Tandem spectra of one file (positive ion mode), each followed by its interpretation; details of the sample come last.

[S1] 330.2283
  81.070(0.02) C6H9+
  85.101(0.02) C6H13+
  95.086(0.06) C7H11+
  98.061(0.67) C5H8NO+
  99.045(0.02) C5H7O2+
  99.064(0.04)
  109.102(0.02) C8H13+
  116.071(0.30) C5H10NO2+
  117.073(0.02)
  126.058(0.04)
  144.066(1.00) C6H10NO3+
  145.069(0.08)
  162.077(0.31) C6H12NO4+
  163.081(0.02)
Call: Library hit: CCCCCCCCCCC(=O)NC(CCCC(=O)O)C(=O)O; C17H31NO5; [M+H]+. Chain, branch and double-bond positions are not determined. RT 6.1 min.

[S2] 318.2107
  95.086(0.08) C7H11+
  102.056(0.12) C4H8NO2+
  104.053(0.72) C4H10NS+
  106.049(0.04)
  133.032(1.00) C5H9O2S+
  134.035(0.07)
  135.028(0.05) C8H7S+
  150.059(0.95) C5H12NO2S+
  151.061(0.05)
  169.160(0.04)
  194.191(0.11) C13H24N+
  224.203(0.15)
  270.207(0.32) C15H28NO3+
  271.212(0.05)
Call: [M+H]+, C16H31NO3S, CCCCCCCCCCC(=O)NC(CCSC)C(=O)O, Met-C11:0 [level 2] Chain isomers are possible. RT 6.9 min.

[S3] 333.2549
  85.100(0.02)
  118.066(0.06) C8H8N+
  120.081(1.00) C8H10N+
  121.084(0.09)
  130.066(0.25) C9H8N+
  131.068(0.02)
  137.108(0.11) C8H13N2+
  147.093(0.32) C9H11N2+
  148.076(0.80) C9H10NO+
  149.080(0.13)
  165.102(0.29) C9H13N2O+
  169.160(0.02)
  288.234(0.18) C19H30NO+
  305.259(0.06) C19H33N2O+
Call: Likely formula C20H32N2O2 ([M+H]+, ion C20H33N2O2+). Estimated probability 0.94. RT 7.1 min.

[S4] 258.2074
  79.054(0.05) C6H7+
  81.070(0.27) C6H9+
  83.087(0.03)
  85.102(0.15) C6H13+
  90.055(0.94) C3H8NO2+
  91.060(0.03)
  95.086(1.00) C7H11+
  107.085(0.04) C8H11+
  109.101(0.17) C8H13+
  110.107(0.04)
  123.079(0.03)
  151.150(0.07)
  169.160(0.20) C11H21O+
Call: Level 2: C14H27NO3 | [M+H]+ | CCCCCCCCCCC(=O)NC(C)C(=O)O Chain isomers are possible. RT 6.4 min.

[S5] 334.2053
  75.026(0.05) C3H7S+
  85.103(0.03)
  95.086(0.03)
  102.055(0.10) C4H8NO2+
  149.027(0.26) C5H9O3S+
  166.054(0.30) C5H12NO3S+
  167.058(0.03)
  168.176(0.03)
  194.191(0.24) C13H24N+
  195.194(0.03)
  224.201(0.46) C14H26NO+
  225.205(0.04)
  270.207(1.00) C15H28NO3+
  271.212(0.15)
Call: Likely formula C16H31NO4S ([M+H]+, ion C16H32NO4S+). Estimated probability 0.99. RT 5.8 min.
Chance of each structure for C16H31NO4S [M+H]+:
CCCCCCCCCCC(=O)NC(CCS(C)=O)C(=O)O (in silico) 17%
something else 83%

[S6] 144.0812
  77.043(0.04)
  89.040(0.07) C7H5+
  90.046(0.09) C7H6+•
  91.055(0.31) C7H7+
  103.054(0.08) C8H7+
  115.054(0.71) C9H7+
  116.062(0.17) C9H8+•
  117.060(0.36)
  118.070(0.04)
  127.055(0.12) C10H7+
  128.050(0.12) C9H6N+
  129.047(0.07)
  142.065(0.11)
  144.080(1.00) C10H10N+ (precursor)
Call: Ion formula C10H10N+; adduct and structure open. Likely class: Indoles and derivatives. Estimated probability 1.00. RT 2.3 min.

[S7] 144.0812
  89.039(0.05) C7H5+
  91.055(0.31) C7H7+
  103.055(0.06) C8H7+
  105.045(0.04)
  115.055(0.87) C9H7+
  116.059(0.14)
  117.064(0.39)
  118.064(0.08)
  126.045(0.04)
  127.055(0.12) C10H7+
  128.052(0.11)
  129.058(0.04)
  142.066(0.19)
  144.081(1.00) C10H10N+ (precursor)
Call: Ion formula C10H10N+; adduct and structure open. Estimated probability 1.00. RT 7.7 min.

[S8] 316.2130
  81.071(0.03)
  84.045(0.64) C4H6NO+
  85.047(0.03)
  85.102(0.02) C6H13+
  95.086(0.08) C7H11+
  102.055(0.44) C4H8NO2+
  103.060(0.02)
  109.102(0.03) C8H13+
  130.050(1.00) C5H8NO3+
  131.054(0.11)
  132.055(0.02)
  148.061(0.60) C5H10NO4+
  149.060(0.03) C9H9O2+
  169.161(0.03)
Call: [M+H]+ of Glu-C11:0 (C16H29NO5); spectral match. CCCCCCCCCCC(=O)NC(CCC(=O)O)C(=O)O The spectrum does not place double bonds or branches. RT 6.0 min.

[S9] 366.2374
  137.071(0.12) C7H9N2O+
  138.053(0.18) C5H9NNaO2+
  152.081(0.38) C5H11N3NaO+
  153.064(0.30) C5H10N2NaO2+
  155.081(0.07) C7H11N2O2+
  181.058(0.11) C6H10N2NaO3+
  198.085(0.55) C6H13N3NaO3+
  199.087(0.04)
  305.219(0.07)
  306.218(0.04) C17H28N3O2+
  323.233(0.06)
  349.212(0.34)
  350.210(0.07)
  366.238(1.00) C17H33N3NaO4+ (precursor)
Call: Likely formula C17H33N3O4 ([M+Na]+, ion C17H33N3NaO4+). Likely class: Carboxylic acids and derivatives. Estimated probability 1.00. RT 5.7 min.

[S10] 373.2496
  118.065(0.03)
  130.066(0.06) C9H8N+
  132.081(0.08) C9H10N+
  142.065(0.03)
  144.081(0.08) C10H10N+
  146.061(0.35) C9H8NO+
  147.064(0.04)
  159.092(0.42) C10H11N2+
  160.095(0.05)
  170.061(0.05) C11H8NO+
  188.071(1.00) C11H10NO2+
  189.075(0.13)
  205.098(0.07) C11H13N2O2+
  327.245(0.01)
Call: Ion formula C22H33N2O3+; adduct and structure open. Estimated probability 1.00. RT 7.1 min.

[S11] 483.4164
  84.081(0.95) C5H10N+
  85.085(0.06)
  129.103(0.30) C6H13N2O+
  130.087(0.34) C6H12NO2+
  147.113(0.28) C6H15N2O2+
  169.160(0.03)
  186.186(0.03)
  252.233(0.70) C16H30NO+
  253.236(0.14)
  269.260(0.05) C16H33N2O+
  298.241(0.03)
  315.265(1.00) C17H35N2O3+
  316.268(0.21)
  483.417(0.04) C28H55N2O4+ (precursor)
Call: Ion formula C28H55N2O4+; adduct and structure open. Estimated probability 0.97. RT 8.4 min.

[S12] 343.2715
  95.086(0.08) C7H11+
  112.087(0.25) C5H10N3+
  114.103(0.09) C5H12N3+
  115.087(0.14) C5H11N2O+
  116.071(0.55) C5H10NO2+
  130.098(0.20) C5H12N3O+
  158.093(1.00) C6H12N3O2+
  169.159(0.09) C11H21O+
  175.120(0.74) C6H15N4O2+
  186.186(0.08) C11H24NO+
  284.223(0.49) C16H30NO3+
  285.227(0.09)
  326.245(0.23) C17H32N3O3+
  343.271(0.87) C17H35N4O3+ (precursor)
Call: Likely formula C17H34N4O3 ([M+H]+, ion C17H35N4O3+). Estimated probability 0.98. RT 5.2 min.

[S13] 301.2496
  85.102(0.03) C6H13+
  95.086(0.11) C7H11+
  97.077(0.02) C5H9N2+
  98.060(0.03) C5H8NO+
  109.101(0.03) C8H13+
  115.087(0.27) C5H11N2O+
  116.071(1.00) C5H10NO2+
  117.074(0.05)
  133.097(0.11) C5H13N2O2+
  169.160(0.03) C11H21O+
  186.186(0.09) C11H24NO+
  238.217(0.05) C15H28NO+
  284.222(0.07) C16H30NO3+
  301.250(0.06) C16H33N2O3+ (precursor)
Call: [M+H]+ of Ornithine-C11:0 (C16H32N2O3); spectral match. CCCCCCCCCCC(=O)NC(CCCN)C(=O)O Branching and double-bond position are not determined by this spectrum. RT 5.2 min.

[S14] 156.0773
  81.046(0.09) C4H5N2+ (piece *Cc1cnc[nH]1)
  82.053(0.20)
  83.061(0.60) C4H7N2+ (piece *Cc1cnc[nH]1)
  84.065(0.02)
  93.045(0.33) C5H5N2+
  95.062(0.08)
  106.991(0.02)
  110.072(1.00) C5H8N3+ histidine immonium
  111.060(0.02)
  111.075(0.04)
  156.079(0.02) C6H10N3O2+ (precursor)
Call: Putatively histidine (C6H9N3O2, [M+H]+): NC(Cc1cnc[nH]1)C(=O)O. RT 0.4 min.

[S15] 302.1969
  75.027(0.04)
  81.070(0.07) C6H9+
  85.102(0.12) C6H13+
  88.040(0.54) C3H6NO2+
  95.086(0.25) C7H11+
  99.007(0.06) C4H3O3+
  109.066(0.05) C7H9O+
  109.100(0.04)
  116.034(0.41) C4H6NO3+
  134.046(1.00) C4H8NO4+
  135.049(0.08)
  169.160(0.15) C11H21O+
  186.188(0.07)
Call: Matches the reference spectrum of Asp-C11:0. Formula C15H27NO5, ion [M+H]+, structure CCCCCCCCCCC(=O)NC(CC(=O)O)C(=O)O. Chain, branch and double-bond positions are not determined. RT 6.0 min.

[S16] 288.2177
  75.065(0.04)
  81.070(0.04)
  84.044(0.02)
  85.102(0.06) C6H13+
  95.086(0.15) C7H11+
  102.056(0.30) C4H8NO2+
  103.060(0.02)
  109.101(0.04)
  120.066(1.00) C4H10NO3+
  121.069(0.08)
  169.159(0.04) C11H21O+
  194.190(0.05)
  224.200(0.05)
  270.207(0.10) C15H28NO3+
Call: Ion formula C15H30NO4+; adduct and structure open. Likely class: Carboxylic acids and derivatives. Estimated probability 1.00. RT 5.9 min.

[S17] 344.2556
  81.071(0.03)
  85.102(0.05) C6H13+
  95.086(0.09) C7H11+
  109.101(0.04)
  113.071(0.48) C5H9N2O+
  114.055(0.09) C5H8NO2+
  114.074(0.03)
  115.087(0.09) C5H11N2O+
  116.071(0.04)
  159.077(1.00) C6H11N2O3+
  160.080(0.06)
  169.159(0.16) C11H21O+
  186.186(0.05) C11H24NO+
  240.234(0.03)
Call: Likely formula C17H33N3O4 ([M+H]+, ion C17H34N3O4+). Estimated probability 0.97. RT 5.7 min.
Chance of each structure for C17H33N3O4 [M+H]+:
5-(carbamoylamino)-2-(undecanoylamino)pentanoic acid, CCCCCCCCCCC(=O)NC(CCCNC(N)=O)C(=O)O (in silico) 8%
something else 92%

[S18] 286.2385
  79.057(0.02)
  81.070(0.09) C6H9+
  83.087(0.03)
  85.102(0.12) C6H13+
  93.070(0.01) C7H9+
  95.086(0.34) C7H11+
  96.090(0.03)
  109.101(0.12) C8H13+
  110.106(0.02)
  118.086(1.00) C5H12NO2+
  119.090(0.06)
  151.150(0.02)
  169.159(0.11) C11H21O+
  240.235(0.02)
Call: C16H31NO3, seen as [M+H]+. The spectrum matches Val-C11:0, CCCCCCCCCCC(=O)NC(C(=O)O)C(C)C (MSI level 2). Chain, branch and double-bond positions are not determined. RT 6.9 min.

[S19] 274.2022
  81.072(0.05)
  85.102(0.14) C6H13+
  88.039(0.18)
  95.085(0.32) C7H11+
  96.090(0.03)
  97.065(0.02)
  106.050(1.00) C3H8NO3+
  109.102(0.09) C8H13+
  116.073(0.02)
  169.159(0.03)
  182.192(0.05)
  210.185(0.06) C13H24NO+
  254.250(0.03)
  256.189(0.08)
Call: Likely formula C14H27NO4 ([M+H]+, ion C14H28NO4+). Estimated probability 0.95. RT 5.9 min.
Chance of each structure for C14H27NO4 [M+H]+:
Ser-C11:0, CCCCCCCCCCC(=O)NC(CO)C(=O)O (in silico) 13%
something else 87%

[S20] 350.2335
  91.055(0.05) C7H7+
  95.086(0.02) C7H11+
  119.049(0.13) C8H7O+
  123.044(0.20)
  124.048(0.01)
  136.076(1.00) C8H10NO+
  137.079(0.09)
  147.045(0.13) C9H7O2+
  148.047(0.01)
  165.055(0.56) C9H9O3+
  166.059(0.04)
  167.034(0.01) C8H7O4+
  182.082(0.21) C9H12NO3+
  183.085(0.02)
Call: Tyr-C11:0, C20H31NO4, [M+H]+, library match (level 2). SMILES c1cc(CC(NC(=O)CCCCCCCCCC)C(=O)O)ccc1O Chain isomers are possible. RT 6.5 min.

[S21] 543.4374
  85.102(0.03)
  86.061(0.61) C4H8NO+
  87.045(0.06) C4H7O2+
  87.063(0.03)
  95.086(0.04)
  104.071(0.40) C4H10NO2+
  105.075(0.01)
  109.103(0.03)
  151.149(0.01)
  169.160(0.12) C11H21O+
  170.164(0.01)
  272.223(1.00) C15H30NO3+
  273.226(0.18)
  294.205(0.02)
Call: Ion formula C30H59N2O6+; adduct and structure open. Estimated probability 1.00. RT 6.3 min.

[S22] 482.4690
  112.113(0.01)
  169.159(0.05) C11H21O+
  226.218(1.00) C14H28NO+
  227.221(0.16)
  228.224(0.01)
  240.233(0.11) C15H30NO+
  241.237(0.02)
  297.291(0.06) C18H37N2O+
  298.294(0.01)
  314.318(0.04)
  464.458(0.03)
  465.445(0.04)
  466.447(0.01)
  482.469(0.67) C29H60N3O2+ (precursor)
Call: Likely formula C29H59N3O2 ([M+H]+, ion C29H60N3O2+). Estimated probability 0.97. RT 7.0 min.
Chance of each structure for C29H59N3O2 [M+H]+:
CCCCCCCCCCC(=O)NCCCCNCCCNC(=O)CCCCCCCCCC (in silico) 19%
something else 81%

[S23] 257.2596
  81.070(0.02)
  85.101(0.03)
  88.077(0.01)
  95.086(0.09) C7H11+
  109.102(0.04)
  151.149(0.02)
  169.159(0.26) C11H21O+
  170.164(0.02)
  186.186(0.15) C11H24NO+
  187.188(0.02)
  240.233(1.00) C15H30NO+
  241.236(0.13)
  242.241(0.01)
  257.259(0.06) C15H33N2O+ (precursor)
Call: Ion formula C15H33N2O+; adduct and structure open. Estimated probability 1.00. RT 5.2 min.

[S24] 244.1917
  76.039(0.42) C2H6NO2+
  79.054(0.03) C6H7+
  81.071(0.33) C6H9+
  83.086(0.05) C6H11+
  85.101(0.37) C6H13+
  86.107(0.05)
  95.086(1.00) C7H11+
  96.090(0.10)
  105.046(0.03)
  109.101(0.16) C8H13+
  124.086(0.05)
  151.149(0.06) C11H19+
  169.159(0.18) C11H21O+
  170.161(0.04)
Call: [M+H]+, C13H25NO3, CCCCCCCCCCC(=O)NCC(=O)O, N-Undecanoylglycine [level 2] The spectrum does not place double bonds or branches. RT 6.2 min.

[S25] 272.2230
  81.070(0.02)
  85.101(0.03)
  86.061(1.00) C4H8NO+
  87.045(0.23) C4H7O2+
  87.064(0.04)
  88.047(0.01)
  95.086(0.12) C7H11+
  104.071(0.13) C4H10NO2+
  109.102(0.03)
  169.158(0.01)
Call: Ion formula C15H30NO3+; adduct and structure open. Estimated probability 1.00. RT 6.3 min.

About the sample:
MS platform: maXis
Sample: material: synthetic N-acyl amide mixture from C11:0 fatty acid; method: LC-MS/MS positive mode, maXis Q-ToF; run type: standard
Data set: Synthetic mixtures of acyl amides
